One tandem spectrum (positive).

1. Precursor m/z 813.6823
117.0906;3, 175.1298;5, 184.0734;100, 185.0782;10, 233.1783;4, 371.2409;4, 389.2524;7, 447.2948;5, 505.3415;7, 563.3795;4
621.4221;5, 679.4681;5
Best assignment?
sphingomyelin; SM 42:2;O2; C47H93N2O6P; [M+H]+. Only the total of carbons and double bonds is known. tR 9.8 min.
Peaks: m/z 184.0734 C5H15NO4P+ | m/z 505.3415 C25H50N2O6P+

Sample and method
Instrument: maXis
Study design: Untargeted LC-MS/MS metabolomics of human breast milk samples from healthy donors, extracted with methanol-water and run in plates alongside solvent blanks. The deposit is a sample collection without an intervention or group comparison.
Method: positive ESI, C18 RP-UPLC, maXis Impact, methanol blank
Run type: blank
